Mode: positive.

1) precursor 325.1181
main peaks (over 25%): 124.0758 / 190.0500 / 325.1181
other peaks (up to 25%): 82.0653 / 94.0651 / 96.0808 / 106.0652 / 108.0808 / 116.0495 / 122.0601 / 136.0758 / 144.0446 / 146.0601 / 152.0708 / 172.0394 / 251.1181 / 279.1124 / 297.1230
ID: Ion formula probably C18H17N2O4+. tR 542 s.
Fragment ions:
  325.1181 C18H17N2O4+ (precursor)
  297.1230 C17H17N2O3+ (CO lost)
  279.1124 C17H15N2O2+ (CH2O2 lost)
  251.1181 C16H15N2O+ (C2H2O3 lost)
  190.0500 C10H8NO3+
  172.0394 C10H6NO2+
  152.0708 C8H10NO2+
  146.0601 C9H8NO+
  144.0446 C9H6NO+
  136.0758 C8H10NO+
  124.0758 C7H10NO+
  122.0601 C7H8NO+
  116.0495 C8H6N+
  108.0808 C7H10N+
  106.0652 C7H8N+
  96.0808 C6H10N+
  94.0651 C6H8N+
  82.0653 C5H8N+

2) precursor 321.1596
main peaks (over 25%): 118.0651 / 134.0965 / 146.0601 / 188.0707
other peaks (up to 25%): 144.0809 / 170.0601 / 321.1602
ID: Ion formula C20H21N2O2+; adduct and structure open. tR 544 s.
Fragment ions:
  321.1602 C20H21N2O2+ (precursor)
  188.0707 C11H10NO2+
  170.0601 C11H8NO+
  146.0601 C9H8NO+
  144.0809 C10H10N+
  134.0965 C9H12N+
  118.0651 C8H8N+

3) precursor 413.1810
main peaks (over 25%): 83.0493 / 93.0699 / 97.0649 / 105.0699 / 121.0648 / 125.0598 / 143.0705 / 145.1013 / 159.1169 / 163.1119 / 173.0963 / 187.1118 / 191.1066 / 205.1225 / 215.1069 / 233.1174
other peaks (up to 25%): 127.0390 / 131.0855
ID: Ion formula C20H29O9+; adduct and structure open. tR 545 s.
Fragment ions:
  233.1174 C14H17O3+
  215.1069 C14H15O2+
  205.1225 C13H17O2+
  191.1066 C12H15O2+
  187.1118 C13H15O+
  173.0963 C12H13O+
  163.1119 C11H15O+
  159.1169 C12H15+
  145.1013 C11H13+
  143.0705 C7H11O3+
  131.0855 C10H11+
  127.0390 C6H7O3+
  125.0598 C7H9O2+
  121.0648 C8H9O+
  105.0699 C8H9+
  97.0649 C6H9O+
  93.0699 C7H9+
  83.0493 C5H7O+

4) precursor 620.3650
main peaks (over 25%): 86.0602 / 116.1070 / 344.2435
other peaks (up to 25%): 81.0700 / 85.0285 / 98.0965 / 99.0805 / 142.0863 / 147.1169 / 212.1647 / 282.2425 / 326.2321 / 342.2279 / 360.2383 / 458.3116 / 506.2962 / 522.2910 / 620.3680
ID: Ion formula C30H54NO12+; adduct and structure open. tR 547 s.
Fragment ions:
  620.3680 C30H54NO12+ (precursor)
  522.2910 C24H44NO11+ (C6H10O lost)
  506.2962 C24H44NO10+
  458.3116 C24H44NO7+
  360.2383 C18H34NO6+
  344.2435 C18H34NO5+
  342.2279 C18H32NO5+
  326.2321 C18H32NO4+
  282.2425 C17H32NO2+
  212.1647 C12H22NO2+
  147.1169 C11H15+
  142.0863 C7H12NO2+
  116.1070 C6H14NO+
  99.0805 C6H11O+
  98.0965 C6H12N+
  86.0602 C4H8NO+
  85.0285 C4H5O2+
  81.0700 C6H9+

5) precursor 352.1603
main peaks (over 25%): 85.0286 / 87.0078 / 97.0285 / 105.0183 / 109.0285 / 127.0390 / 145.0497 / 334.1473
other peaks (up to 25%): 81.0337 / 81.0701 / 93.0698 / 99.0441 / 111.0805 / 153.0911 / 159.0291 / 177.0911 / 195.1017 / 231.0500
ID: Ion C14H26NO9+, likely [M+NH4]+ of C14H22O9; structure open. tR 548 s.
Structure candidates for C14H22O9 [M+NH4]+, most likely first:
  CC(C)=CCOC1OC(COC(=O)CC(=O)O)C(O)C(O)C1O (in silico) 0.10
  C=CC(C)(C)OC1OC(COC(=O)CC(=O)O)C(O)C(O)C1O (in silico) 0.04
  not listed 0.86
Fragment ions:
  195.1017 C11H15O3+
  177.0911 C11H13O2+
  159.0291 C6H7O5+
  153.0911 C9H13O2+
  145.0497 C6H9O4+
  127.0390 C6H7O3+
  111.0805 C7H11O+
  109.0285 C6H5O2+
  105.0183 C3H5O4+
  99.0441 C5H7O2+
  97.0285 C5H5O2+
  93.0698 C7H9+
  87.0078 C3H3O3+
  85.0286 C4H5O2+
  81.0701 C6H9+
  81.0337 C5H5O+

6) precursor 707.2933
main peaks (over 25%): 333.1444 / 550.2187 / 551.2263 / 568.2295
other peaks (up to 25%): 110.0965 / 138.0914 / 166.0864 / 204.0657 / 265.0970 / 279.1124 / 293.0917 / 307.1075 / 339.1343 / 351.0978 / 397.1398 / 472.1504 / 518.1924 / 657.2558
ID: Ion C36H43N4O11+, likely [M+H]+ of C36H42N4O11; structure open. Class: Tetrapyrroles and derivatives. tR 551 s.
Fragment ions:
  657.2558 C35H37N4O9+ (CH6O2 lost)
  568.2295 C29H34N3O9+
  550.2187 C29H32N3O8+
  518.1924 C28H28N3O7+
  472.1504 C26H22N3O6+
  397.1398 C21H21N2O6+
  351.0978 C19H15N2O5+
  339.1343 C19H19N2O4+
  333.1444 C17H21N2O5+
  307.1075 C18H15N2O3+
  293.0917 C17H13N2O3+
  279.1124 C17H15N2O2+
  265.0970 C16H13N2O2+
  204.0657 C11H10NO3+
  166.0864 C9H12NO2+
  138.0914 C8H12NO+
  110.0965 C7H12N+

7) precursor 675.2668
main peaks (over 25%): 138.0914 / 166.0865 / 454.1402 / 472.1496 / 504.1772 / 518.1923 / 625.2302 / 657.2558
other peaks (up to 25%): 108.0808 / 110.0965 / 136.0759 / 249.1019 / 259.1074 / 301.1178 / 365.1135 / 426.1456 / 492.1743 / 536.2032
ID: Ion C35H39N4O10+, likely [M+H]+ of C35H38N4O10; structure open. Class: Tetrapyrroles and derivatives. tR 551 s.
Fragment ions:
  657.2558 C35H37N4O9+ (H2O lost)
  625.2302 C34H33N4O8+ (CH6O2 lost)
  536.2032 C28H30N3O8+
  518.1923 C28H28N3O7+
  504.1772 C27H26N3O7+
  492.1743 C23H28N2O10+•
  472.1496 C26H22N3O6+
  454.1402 C26H20N3O5+
  426.1456 C25H20N3O4+
  365.1135 C20H17N2O5+
  301.1178 C16H17N2O4+
  259.1074 C14H15N2O3+
  249.1019 C16H13N2O+
  166.0865 C9H12NO2+
  138.0914 C8H12NO+
  136.0759 C8H10NO+
  110.0965 C7H12N+
  108.0808 C7H10N+

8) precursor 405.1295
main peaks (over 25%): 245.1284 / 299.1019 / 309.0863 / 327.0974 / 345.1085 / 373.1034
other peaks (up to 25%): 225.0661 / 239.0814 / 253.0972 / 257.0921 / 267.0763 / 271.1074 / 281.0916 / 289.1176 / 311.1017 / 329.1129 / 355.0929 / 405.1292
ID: Ion C19H21N2O8+, likely [M+H]+ of C19H20N2O8; structure open. tR 553 s.
Fragment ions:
  405.1292 C19H21N2O8+ (precursor)
  373.1034 C18H17N2O7+ (CH4O lost)
  355.0929 C18H15N2O6+ (CH6O2 lost)
  345.1085 C17H17N2O6+ (C2H4O2 lost)
  329.1129 C17H17N2O5+ (C2H4O3 lost)
  327.0974 C17H15N2O5+ (C2H6O3 lost)
  311.1017 C17H15N2O4+ (C2H6O4 lost)
  309.0863 C17H13N2O4+ (C2H8O4 lost)
  299.1019 C16H15N2O4+
  289.1176 C15H17N2O4+
  281.0916 C16H13N2O3+
  271.1074 C15H15N2O3+
  267.0763 C15H11N2O3+
  257.0921 C14H13N2O3+
  253.0972 C15H13N2O2+
  245.1284 C14H17N2O2+
  239.0814 C14H11N2O2+
  225.0661 C13H9N2O2+

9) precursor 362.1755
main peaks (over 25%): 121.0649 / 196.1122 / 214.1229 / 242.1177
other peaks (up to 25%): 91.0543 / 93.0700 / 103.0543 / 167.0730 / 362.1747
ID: Ion formula C23H24NO3+; adduct and structure open. tR 553 s.
Fragment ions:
  362.1747 C23H24NO3+ (precursor)
  242.1177 C15H16NO2+
  214.1229 C14H16NO+
  196.1122 C14H14N+
  121.0649 C8H9O+
  103.0543 C8H7+
  93.0700 C7H9+
  91.0543 C7H7+

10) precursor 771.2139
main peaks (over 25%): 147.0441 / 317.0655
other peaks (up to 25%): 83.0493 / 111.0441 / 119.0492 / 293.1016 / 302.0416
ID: Ion formula C37H39O18+; adduct and structure open. Class: Flavonoids. tR 555 s.
Fragment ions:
  317.0655 C16H13O7+
  293.1016 C15H17O6+
  147.0441 C9H7O2+
  119.0492 C8H7O+
  111.0441 C6H7O2+
  83.0493 C5H7O+

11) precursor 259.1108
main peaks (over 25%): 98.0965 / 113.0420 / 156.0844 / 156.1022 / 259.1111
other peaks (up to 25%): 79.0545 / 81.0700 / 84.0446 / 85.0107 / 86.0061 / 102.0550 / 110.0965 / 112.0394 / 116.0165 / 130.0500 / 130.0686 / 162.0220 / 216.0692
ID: Ion C11H19N2O3S+, likely [M+H]+ of C11H18N2O3S; structure open. Class: Carboxylic acids and derivatives. tR 556 s.
Fragment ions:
  259.1111 C11H19N2O3S+ (precursor)
  216.0692 C9H14NO3S+ (C2H5N lost)
  162.0220 C5H8NO3S+ (C6H11N lost)
  156.1022 C8H14NO2+
  156.0844 C8H14NS+
  130.0686 C6H12NS+
  130.0500 C5H8NO3+
  116.0165 C4H6NOS+
  113.0420 C6H9S+
  112.0394 C5H6NO2+
  110.0965 C7H12N+
  102.0550 C4H8NO2+
  98.0965 C6H12N+
  86.0061 C3H4NS+
  85.0107 C4H5S+
  84.0446 C4H6NO+
  81.0700 C6H9+
  79.0545 C6H7+

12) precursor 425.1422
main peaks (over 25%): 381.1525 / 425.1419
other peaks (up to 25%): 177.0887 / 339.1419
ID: Ion C18H26NaO10+, likely [M+Na]+ of C18H26O10; structure open. tR 556 s.
Fragment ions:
  425.1419 C18H26NaO10+ (precursor)
  381.1525 C17H26NaO8+ (CO2 lost)
  339.1419 C15H24NaO7+ (C3H2O3 lost)
  177.0887 C9H14NaO2+

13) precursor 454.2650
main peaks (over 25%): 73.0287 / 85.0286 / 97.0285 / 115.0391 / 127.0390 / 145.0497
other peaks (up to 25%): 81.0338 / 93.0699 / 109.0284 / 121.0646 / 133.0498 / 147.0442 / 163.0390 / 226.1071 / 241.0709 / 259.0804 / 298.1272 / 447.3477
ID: Level 3: related to the [M+NH4]+ ion of 2-octoxy-6-[[(2S,3R,4S,5R)-3,4,5-trihydroxyoxan-2-yl]oxymethyl]oxane-3,4,5-triol, CCCCCCCCOC1OC(COC2OCC(O)C(O)C2O)C(O)C(O)C1O, with +C (+12.0000 Da). Formula C20H36O10, [M+NH4]+. The link is tentative. tR 561 s.
Fragment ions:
  241.0709 C11H13O6+
  145.0497 C6H9O4+
  133.0498 C5H9O4+
  127.0390 C6H7O3+
  115.0391 C5H7O3+
  109.0284 C6H5O2+
  97.0285 C5H5O2+
  85.0286 C4H5O2+
  81.0338 C5H5O+
  73.0287 C3H5O2+

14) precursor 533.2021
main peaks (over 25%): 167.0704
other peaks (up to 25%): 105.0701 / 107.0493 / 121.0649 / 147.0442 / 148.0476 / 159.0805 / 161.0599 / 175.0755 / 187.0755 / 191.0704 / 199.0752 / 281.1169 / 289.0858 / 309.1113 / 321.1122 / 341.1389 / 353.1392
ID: Ion formula C27H33O11+; adduct and structure open. tR 561 s.
Fragment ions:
  353.1392 C21H21O5+
  341.1389 C20H21O5+
  321.1122 C20H17O4+
  309.1113 C19H17O4+
  289.0858 C19H13O3+
  281.1169 C18H17O3+
  199.0752 C13H11O2+
  191.0704 C11H11O3+
  187.0755 C12H11O2+
  175.0755 C11H11O2+
  167.0704 C9H11O3+
  161.0599 C10H9O2+
  159.0805 C11H11O+
  147.0442 C9H7O2+
  121.0649 C8H9O+
  107.0493 C7H7O+
  105.0701 C8H9+

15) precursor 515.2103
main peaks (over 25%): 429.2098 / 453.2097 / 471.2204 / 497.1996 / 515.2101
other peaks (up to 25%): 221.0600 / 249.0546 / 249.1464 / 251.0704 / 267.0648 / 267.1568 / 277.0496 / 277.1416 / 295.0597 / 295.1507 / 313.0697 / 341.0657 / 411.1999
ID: Ion C22H36NaO12+, likely [M+Na]+ of C22H36O12; structure open. tR 562 s.
Fragment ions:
  515.2101 C22H36NaO12+ (precursor)
  497.1996 C22H34NaO11+ (H2O lost)
  471.2204 C21H36NaO10+ (CO2 lost)
  453.2097 C21H34NaO9+ (CH2O3 lost)
  429.2098 C19H34NaO9+ (C3H2O3 lost)
  295.1507 C14H24NaO5+
  277.1416 C14H22NaO4+
  277.0496 C17H9O4+
  267.1568 C13H24NaO4+
  267.0648 C16H11O4+
  251.0704 C16H11O3+
  249.1464 C13H22NaO3+
  249.0546 C16H9O3+
  221.0600 C15H9O2+

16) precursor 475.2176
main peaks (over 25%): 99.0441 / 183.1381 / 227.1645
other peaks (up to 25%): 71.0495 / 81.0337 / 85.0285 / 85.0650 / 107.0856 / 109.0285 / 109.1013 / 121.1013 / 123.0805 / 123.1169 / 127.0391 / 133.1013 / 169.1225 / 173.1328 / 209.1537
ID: Ion C22H35O11+, likely [M+H]+ of C22H34O11; structure open. tR 563 s.
Fragment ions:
  227.1645 C13H23O3+
  209.1537 C13H21O2+
  183.1381 C11H19O2+
  173.1328 C13H17+
  169.1225 C10H17O2+
  133.1013 C10H13+
  127.0391 C6H7O3+
  123.1169 C9H15+
  123.0805 C8H11O+
  121.1013 C9H13+
  109.1013 C8H13+
  109.0285 C6H5O2+
  107.0856 C8H11+
  99.0441 C5H7O2+
  85.0650 C5H9O+
  85.0285 C4H5O2+
  81.0337 C5H5O+
  71.0495 C4H7O+

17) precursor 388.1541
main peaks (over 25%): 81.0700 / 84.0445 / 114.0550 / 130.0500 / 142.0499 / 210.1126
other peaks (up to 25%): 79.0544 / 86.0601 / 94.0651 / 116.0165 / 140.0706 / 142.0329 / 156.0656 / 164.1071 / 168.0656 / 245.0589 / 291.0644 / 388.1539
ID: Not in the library, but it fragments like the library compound (CCC=CCCCNC(CCC(=O)NC(CS)C(=O)NCC(=O)O)C(=O)O) offset by -16.0313 = -CH4. Formula C16H25N3O6S, [M+H]+. The formula is firmer than the structure. tR 567 s.
Fragment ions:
  388.1539 C16H26N3O6S+ (precursor)
  291.0644 C10H15N2O6S+ (C6H11N lost)
  245.0589 C9H13N2O4S+
  210.1126 C11H16NO3+
  164.1071 C10H14NO+
  142.0499 C6H8NO3+
  142.0329 C6H8NOS+
  130.0500 C5H8NO3+
  116.0165 C4H6NOS+
  114.0550 C5H8NO2+
  84.0445 C4H6NO+
  81.0700 C6H9+

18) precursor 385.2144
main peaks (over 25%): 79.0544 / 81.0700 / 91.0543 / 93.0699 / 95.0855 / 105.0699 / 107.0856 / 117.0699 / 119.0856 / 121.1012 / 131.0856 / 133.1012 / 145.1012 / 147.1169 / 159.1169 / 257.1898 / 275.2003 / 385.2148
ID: Level 4: C22H34O3 | [M+K]+. tR 572 s.
Fragment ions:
  385.2148 C22H34KO3+ (precursor)
  275.2003 C18H27O2+
  257.1898 C18H25O+
  159.1169 C12H15+
  147.1169 C11H15+
  145.1012 C11H13+
  133.1012 C10H13+
  131.0856 C10H11+
  121.1012 C9H13+
  119.0856 C9H11+
  117.0699 C9H9+
  107.0856 C8H11+
  105.0699 C8H9+
  95.0855 C7H11+
  93.0699 C7H9+
  91.0543 C7H7+
  81.0700 C6H9+
  79.0544 C6H7+

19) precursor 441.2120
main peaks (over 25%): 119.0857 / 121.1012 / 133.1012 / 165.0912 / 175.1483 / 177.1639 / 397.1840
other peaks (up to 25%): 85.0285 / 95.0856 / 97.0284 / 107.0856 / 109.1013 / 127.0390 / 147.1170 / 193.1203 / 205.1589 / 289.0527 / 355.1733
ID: Ion formula C22H33O9+; adduct and structure open. tR 575 s.
Fragment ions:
  205.1589 C14H21O+
  177.1639 C13H21+
  175.1483 C13H19+
  165.0912 C10H13O2+
  147.1170 C11H15+
  133.1012 C10H13+
  127.0390 C6H7O3+
  121.1012 C9H13+
  119.0857 C9H11+
  109.1013 C8H13+
  107.0856 C8H11+
  97.0284 C5H5O2+
  95.0856 C7H11+
  85.0285 C4H5O2+

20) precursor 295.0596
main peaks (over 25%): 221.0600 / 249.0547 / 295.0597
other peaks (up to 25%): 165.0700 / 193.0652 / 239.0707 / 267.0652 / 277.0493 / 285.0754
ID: Ion formula C17H11O5+; adduct and structure open. tR 577 s.
Fragment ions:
  295.0597 C17H11O5+ (precursor)
  277.0493 C17H9O4+ (H2O lost)
  267.0652 C16H11O4+ (CO lost)
  249.0547 C16H9O3+ (CH2O2 lost)
  239.0707 C15H11O3+ (C2O2 lost)
  221.0600 C15H9O2+ (C2H2O3 lost)
  193.0652 C14H9O+
  165.0700 C13H9+

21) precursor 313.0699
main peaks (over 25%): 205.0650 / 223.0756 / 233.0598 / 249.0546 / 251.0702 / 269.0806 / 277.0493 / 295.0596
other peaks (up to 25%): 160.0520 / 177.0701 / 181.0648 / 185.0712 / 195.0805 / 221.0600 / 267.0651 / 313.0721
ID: [M+H]+ of 4-(3,4-dihydroxyphenyl)-6,7-dihydroxynaphthalene-2-carboxylic acid (C17H12O6); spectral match. O=C(O)c1cc(-c2ccc(O)c(O)c2)c2cc(O)c(O)cc2c1. (Benzenoids > Naphthalenes). tR 577 s.
Fragment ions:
  313.0721 C17H13O6+ (precursor)
  295.0596 C17H11O5+ (H2O lost)
  277.0493 C17H9O4+ (2 H2O lost)
  269.0806 C16H13O4+ (CO2 lost)
  267.0651 C16H11O4+ (CH2O2 lost)
  251.0702 C16H11O3+ (CH2O3 lost)
  249.0546 C16H9O3+ (CH2O2 + H2O lost)
  233.0598 C16H9O2+ (CH4O4 lost)
  223.0756 C15H11O2+ (C2H2O4 lost)
  221.0600 C15H9O2+ (C2H4O4 lost)
  205.0650 C15H9O+
  195.0805 C14H11O+
  181.0648 C13H9O+
  177.0701 C14H9+
  160.0520 C10H8O2+•

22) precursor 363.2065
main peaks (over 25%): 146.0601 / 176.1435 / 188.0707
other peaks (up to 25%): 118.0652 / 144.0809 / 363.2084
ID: Ion formula probably C23H27N2O2+. tR 580 s.
Fragment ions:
  363.2084 C23H27N2O2+ (precursor)
  188.0707 C11H10NO2+
  176.1435 C12H18N+
  146.0601 C9H8NO+
  144.0809 C10H10N+
  118.0652 C8H8N+

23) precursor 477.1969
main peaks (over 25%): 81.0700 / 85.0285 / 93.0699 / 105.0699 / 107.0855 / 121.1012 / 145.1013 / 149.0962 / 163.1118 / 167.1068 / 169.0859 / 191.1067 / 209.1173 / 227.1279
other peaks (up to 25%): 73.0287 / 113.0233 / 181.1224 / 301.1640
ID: Ion C21H33O12+, likely [M+H]+ of C21H32O12; structure open. tR 581 s.
Fragment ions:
  301.1640 C15H25O6+
  227.1279 C12H19O4+
  209.1173 C12H17O3+
  191.1067 C12H15O2+
  181.1224 C11H17O2+
  169.0859 C9H13O3+
  167.1068 C10H15O2+
  163.1118 C11H15O+
  149.0962 C10H13O+
  145.1013 C11H13+
  121.1012 C9H13+
  113.0233 C5H5O3+
  107.0855 C8H11+
  105.0699 C8H9+
  93.0699 C7H9+
  85.0285 C4H5O2+
  81.0700 C6H9+
  73.0287 C3H5O2+

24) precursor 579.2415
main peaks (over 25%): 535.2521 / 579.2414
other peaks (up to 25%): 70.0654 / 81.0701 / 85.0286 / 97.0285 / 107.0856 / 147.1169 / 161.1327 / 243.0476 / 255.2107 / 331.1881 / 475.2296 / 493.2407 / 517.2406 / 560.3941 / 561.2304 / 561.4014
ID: Ion C27H40NaO12+, likely [M+Na]+ of C27H40O12; structure open. tR 586 s.
Fragment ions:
  579.2414 C27H40NaO12+ (precursor)
  561.2304 C27H38NaO11+ (H2O lost)
  535.2521 C26H40NaO10+ (CO2 lost)
  517.2406 C26H38NaO9+ (CH2O3 lost)
  493.2407 C24H38NaO9+ (C3H2O3 lost)
  475.2296 C24H36NaO8+
  331.1881 C18H28NaO4+
  255.2107 C19H27+
  243.0476 C8H12NaO7+
  161.1327 C12H17+
  147.1169 C11H15+
  107.0856 C8H11+
  97.0285 C5H5O2+
  85.0286 C4H5O2+
  81.0701 C6H9+

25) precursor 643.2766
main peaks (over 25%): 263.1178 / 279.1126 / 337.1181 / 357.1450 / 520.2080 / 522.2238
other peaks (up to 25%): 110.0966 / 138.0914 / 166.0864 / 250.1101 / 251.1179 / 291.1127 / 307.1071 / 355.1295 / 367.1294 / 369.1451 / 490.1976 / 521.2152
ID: Ion C35H39N4O8+, likely [M+H]+ of C35H38N4O8; structure open. Class: Tetrapyrroles and derivatives. tR 587 s.
Fragment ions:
  522.2238 C28H32N3O7+
  520.2080 C28H30N3O7+
  490.1976 C27H28N3O6+
  369.1451 C20H21N2O5+
  367.1294 C20H19N2O5+
  357.1450 C19H21N2O5+
  355.1295 C19H19N2O5+
  337.1181 C19H17N2O4+
  307.1071 C18H15N2O3+
  291.1127 C18H15N2O2+
  279.1126 C17H15N2O2+
  263.1178 C17H15N2O+
  251.1179 C16H15N2O+
  250.1101 C16H14N2O+•
  166.0864 C9H12NO2+
  138.0914 C8H12NO+
  110.0966 C7H12N+

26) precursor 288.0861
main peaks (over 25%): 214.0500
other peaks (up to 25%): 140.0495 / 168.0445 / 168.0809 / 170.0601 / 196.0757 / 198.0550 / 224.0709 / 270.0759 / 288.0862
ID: Ion formula probably C15H14NO5+. tR 591 s.
Fragment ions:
  288.0862 C15H14NO5+ (precursor)
  270.0759 C15H12NO4+ (H2O lost)
  224.0709 C14H10NO2+ (CH2O2 + H2O lost)
  214.0500 C12H8NO3+ (C3H6O2 lost)
  198.0550 C12H8NO2+ (C3H6O3 lost)
  196.0757 C13H10NO+ (C2H4O4 lost)
  170.0601 C11H8NO+
  168.0809 C12H10N+
  168.0445 C11H6NO+
  140.0495 C10H6N+

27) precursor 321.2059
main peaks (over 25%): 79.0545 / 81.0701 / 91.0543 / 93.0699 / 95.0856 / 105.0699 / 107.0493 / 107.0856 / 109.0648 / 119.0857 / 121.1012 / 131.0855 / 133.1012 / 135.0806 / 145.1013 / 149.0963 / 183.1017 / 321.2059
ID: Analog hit: FA 18:4;O | [M+H]+ | delta +27.9949 | +CO. Likely C19H28O4, observed as [M+H]+. Treat the relationship as a lead only. tR 594 s.
Fragment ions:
  321.2059 C19H29O4+ (precursor)
  183.1017 C10H15O3+
  149.0963 C10H13O+
  145.1013 C11H13+
  135.0806 C9H11O+
  133.1012 C10H13+
  131.0855 C10H11+
  121.1012 C9H13+
  119.0857 C9H11+
  109.0648 C7H9O+
  107.0856 C8H11+
  107.0493 C7H7O+
  105.0699 C8H9+
  95.0856 C7H11+
  93.0699 C7H9+
  91.0543 C7H7+
  81.0701 C6H9+
  79.0545 C6H7+

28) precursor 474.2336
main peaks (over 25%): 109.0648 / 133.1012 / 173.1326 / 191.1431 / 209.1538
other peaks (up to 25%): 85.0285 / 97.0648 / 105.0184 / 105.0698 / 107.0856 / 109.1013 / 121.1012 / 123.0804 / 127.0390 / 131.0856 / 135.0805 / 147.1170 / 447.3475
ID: Ion C22H36NO10+, likely [M+NH4]+ of C22H32O10; structure open. tR 595 s.
Fragment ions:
  209.1538 C13H21O2+
  191.1431 C13H19O+
  173.1326 C13H17+
  147.1170 C11H15+
  135.0805 C9H11O+
  133.1012 C10H13+
  131.0856 C10H11+
  127.0390 C6H7O3+
  123.0804 C8H11O+
  121.1012 C9H13+
  109.1013 C8H13+
  109.0648 C7H9O+
  107.0856 C8H11+
  105.0698 C8H9+
  105.0184 C3H5O4+
  97.0648 C6H9O+
  85.0285 C4H5O2+

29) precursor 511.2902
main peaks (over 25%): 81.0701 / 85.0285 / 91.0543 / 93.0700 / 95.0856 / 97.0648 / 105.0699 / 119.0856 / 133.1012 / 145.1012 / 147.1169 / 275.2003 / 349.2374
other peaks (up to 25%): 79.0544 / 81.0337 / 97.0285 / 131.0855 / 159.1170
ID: Ion formula C27H43O9+; adduct and structure open. tR 598 s.
Fragment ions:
  349.2374 C21H33O4+
  275.2003 C18H27O2+
  159.1170 C12H15+
  147.1169 C11H15+
  145.1012 C11H13+
  133.1012 C10H13+
  131.0855 C10H11+
  119.0856 C9H11+
  105.0699 C8H9+
  97.0648 C6H9O+
  97.0285 C5H5O2+
  95.0856 C7H11+
  93.0700 C7H9+
  91.0543 C7H7+
  85.0285 C4H5O2+
  81.0701 C6H9+
  81.0337 C5H5O+
  79.0544 C6H7+

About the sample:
Species: Solanum lycopersicum
MS platform: Q Exactive
Preparation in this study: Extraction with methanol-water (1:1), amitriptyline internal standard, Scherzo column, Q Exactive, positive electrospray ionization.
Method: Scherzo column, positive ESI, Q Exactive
Extract: methanol-water (1:1)
Material: Seedling
Time: 2 days post planting
Title: Tomato Endophyte Positive Mode
Accession: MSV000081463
